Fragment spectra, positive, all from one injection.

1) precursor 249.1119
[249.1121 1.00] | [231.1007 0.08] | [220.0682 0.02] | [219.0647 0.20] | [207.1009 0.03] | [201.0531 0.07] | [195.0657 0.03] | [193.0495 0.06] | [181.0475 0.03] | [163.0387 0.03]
Likely formula C14H16O4 ([M+H]+, ion C14H17O4+). Eluted at 391 s.
Chance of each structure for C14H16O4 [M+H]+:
  C=C(C)C1Cc2c(cc(O)c(C(C)=O)c2OC)O1, p=0.35
  1-(5-hydroxy-7-methoxy-2,2-dimethylchromen-8-yl)ethanone, COc1cc(O)c2c(c1C(C)=O)OC(C)(C)C=C2, p=0.06
  not listed, p=0.59
Annotated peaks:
  163.0387 C9H7O3+
  201.0531 C12H9O3+
  207.1009 C12H15O3+
  219.0647 C12H11O4+
  231.1007 C14H15O3+
  249.1121 precursor

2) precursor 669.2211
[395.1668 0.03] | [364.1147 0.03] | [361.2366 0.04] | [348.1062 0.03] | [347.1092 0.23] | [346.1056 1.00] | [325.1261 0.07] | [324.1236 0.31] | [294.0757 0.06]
The ion is C38H34N2NaO8+. Eluted at 394 s.
Annotated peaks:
  294.0757 C17H12NO4+
  324.1236 C22H16N2O+•
  346.1056 C21H16NO4+

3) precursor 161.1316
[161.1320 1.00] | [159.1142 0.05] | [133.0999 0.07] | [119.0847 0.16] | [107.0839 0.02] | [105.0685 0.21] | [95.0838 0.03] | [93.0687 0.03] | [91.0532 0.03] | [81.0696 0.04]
The ion is C12H17+. Eluted at 398 s.
Chance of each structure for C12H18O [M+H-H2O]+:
  1-ethenyl-2-methyl-5-prop-1-en-2-ylcyclohex-2-en-1-ol, C=CC1(O)CC(C(=C)C)CC=C1C, p=0.06
  CC1(C)C2CC=C(C3(O)CC3)C1C2, p=0.06
  3-(6,6-dimethyl-2-bicyclo[3.1.1]hept-2-enyl)prop-2-en-1-ol, CC1(C)C2CC=C(C=CCO)C1C2, p=0.04
  4,7-dimethyl-2,3,4,4a,5,6-hexahydronaphthalen-2-ol, CC1=CC2=CC(O)CC(C)C2CC1, p=0.03
  not listed, p=0.81
Annotated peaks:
  81.0696 C6H9+
  91.0532 C7H7+
  93.0687 C7H9+
  105.0685 C8H9+
  119.0847 C9H11+
  133.0999 C10H13+
  161.1320 precursor

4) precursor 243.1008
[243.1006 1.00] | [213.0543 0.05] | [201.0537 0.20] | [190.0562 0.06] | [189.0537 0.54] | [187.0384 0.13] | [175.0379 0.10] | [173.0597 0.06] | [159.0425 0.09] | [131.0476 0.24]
The ion is C15H15O3+. Likely class: Coumarins and derivatives. Eluted at 399 s.
Annotated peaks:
  131.0476 C9H7O+
  159.0425 C10H7O2+
  173.0597 C11H9O2+
  175.0379 C10H7O3+
  187.0384 C11H7O3+
  189.0537 C11H9O3+
  201.0537 C12H9O3+
  213.0543 C13H9O3+
  243.1006 precursor

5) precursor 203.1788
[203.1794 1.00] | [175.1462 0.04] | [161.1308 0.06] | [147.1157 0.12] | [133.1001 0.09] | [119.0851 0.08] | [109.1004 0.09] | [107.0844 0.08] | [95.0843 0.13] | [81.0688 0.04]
The ion is C15H23+. Eluted at 405 s.
Annotated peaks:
  81.0688 C6H9+
  95.0843 C7H11+
  107.0844 C8H11+
  109.1004 C8H13+
  119.0851 C9H11+
  133.1001 C10H13+
  147.1157 C11H15+
  161.1308 C12H17+
  203.1794 precursor

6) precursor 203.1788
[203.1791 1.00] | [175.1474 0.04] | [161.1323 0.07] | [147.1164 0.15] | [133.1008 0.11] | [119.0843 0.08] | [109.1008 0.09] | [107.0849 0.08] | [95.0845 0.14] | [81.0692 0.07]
The ion is C15H23+. Eluted at 406 s.
Annotated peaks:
  81.0692 C6H9+
  95.0845 C7H11+
  107.0849 C8H11+
  109.1008 C8H13+
  119.0843 C9H11+
  133.1008 C10H13+
  147.1164 C11H15+
  161.1323 C12H17+
  175.1474 C13H19+
  203.1791 precursor

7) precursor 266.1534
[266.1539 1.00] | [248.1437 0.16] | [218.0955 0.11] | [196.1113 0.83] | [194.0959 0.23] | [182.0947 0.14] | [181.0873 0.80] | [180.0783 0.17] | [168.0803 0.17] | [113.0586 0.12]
The ion is C18H20NO+. Eluted at 406 s.
Annotated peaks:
  168.0803 C12H10N+
  181.0873 C13H11N+•
  182.0947 C13H12N+
  194.0959 C14H12N+
  196.1113 C14H14N+
  218.0955 C16H12N+
  266.1539 precursor

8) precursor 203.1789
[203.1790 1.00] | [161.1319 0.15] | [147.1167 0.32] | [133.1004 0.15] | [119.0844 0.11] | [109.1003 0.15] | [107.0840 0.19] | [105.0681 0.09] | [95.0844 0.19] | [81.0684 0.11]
The ion is C15H23+. Eluted at 408 s.
Annotated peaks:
  95.0844 C7H11+
  107.0840 C8H11+
  109.1003 C8H13+
  119.0844 C9H11+
  133.1004 C10H13+
  147.1167 C11H15+
  161.1319 C12H17+
  203.1790 precursor

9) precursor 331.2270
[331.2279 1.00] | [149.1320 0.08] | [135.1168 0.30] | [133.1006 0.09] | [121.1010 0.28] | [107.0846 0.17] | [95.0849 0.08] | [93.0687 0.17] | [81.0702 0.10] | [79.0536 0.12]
Level 3: related to the [M+H-H2O]+ ion of 5-hydroxyviscida-3,14-dien-16-oic acid, CC(=CCCC(C)C1CCC(C)C12CC=C(C)C(O)C2)C(=O)O, with +CO (+27.9949 Da). 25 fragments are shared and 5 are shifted. Ion formula C21H31O3+. The scaffold is a hypothesis. Eluted at 415 s.
Annotated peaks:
  79.0536 C6H7+
  81.0702 C6H9+
  93.0687 C7H9+
  95.0849 C7H11+
  107.0846 C8H11+
  121.1010 C9H13+
  133.1006 C10H13+
  135.1168 C10H15+
  149.1320 C11H17+
  331.2279 precursor

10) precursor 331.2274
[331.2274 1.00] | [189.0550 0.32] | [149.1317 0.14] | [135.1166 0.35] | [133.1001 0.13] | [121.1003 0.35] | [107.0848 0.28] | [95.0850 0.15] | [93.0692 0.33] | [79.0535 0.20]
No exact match. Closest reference: a known compound, C=CCCC=CC#CCCCCCCCCC1C(=O)OC(C)C1O ([M+H]+ 333.2424), shifted by -2.0157 (-H2). (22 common, 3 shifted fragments) So [M+H]+ of C21H30O3. The formula is firmer than the structure. Eluted at 416 s.
Annotated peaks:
  79.0535 C6H7+
  93.0692 C7H9+
  95.0850 C7H11+
  107.0848 C8H11+
  121.1003 C9H13+
  133.1001 C10H13+
  135.1166 C10H15+
  149.1317 C11H17+
  331.2274 precursor

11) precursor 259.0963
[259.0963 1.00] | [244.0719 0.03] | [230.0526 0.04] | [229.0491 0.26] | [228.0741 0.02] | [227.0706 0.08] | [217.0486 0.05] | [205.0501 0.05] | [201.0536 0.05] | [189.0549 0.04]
Likely formula C15H14O4 ([M+H]+, ion C15H15O4+). Likely class: Coumarins and derivatives. Eluted at 417 s.
Chance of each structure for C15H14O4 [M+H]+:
  Xanthoxyletin, COc1c2c(cc3oc(=O)ccc13)OC(C)(C)C=C2, p=0.24
  5-Methoxyseselin, COc1cc2c(c3oc(=O)ccc13)C=CC(C)(C)O2, p=0.07
  not listed, p=0.69
Annotated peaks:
  201.0536 C12H9O3+
  217.0486 C12H9O4+
  229.0491 C13H9O4+
  244.0719 C14H12O4+•
  259.0963 precursor

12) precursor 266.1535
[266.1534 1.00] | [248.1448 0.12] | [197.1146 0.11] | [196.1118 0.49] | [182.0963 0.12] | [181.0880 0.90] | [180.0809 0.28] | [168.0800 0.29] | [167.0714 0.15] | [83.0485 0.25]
The ion is C18H20NO+. Eluted at 418 s.
Annotated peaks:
  83.0485 C5H7O+
  167.0714 C12H9N+•
  168.0800 C12H10N+
  181.0880 C13H11N+•
  182.0963 C13H12N+
  196.1118 C14H14N+
  266.1534 precursor

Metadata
Source: Citrus sinensis
Mass spectrometer: maXis 4G
Preparation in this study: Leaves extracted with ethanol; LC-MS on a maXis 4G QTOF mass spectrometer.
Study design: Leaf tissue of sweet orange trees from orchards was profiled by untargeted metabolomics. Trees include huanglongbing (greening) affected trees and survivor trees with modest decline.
Extract: ethanol
Method: maXis 4G LC-MS
Material: leaf
Data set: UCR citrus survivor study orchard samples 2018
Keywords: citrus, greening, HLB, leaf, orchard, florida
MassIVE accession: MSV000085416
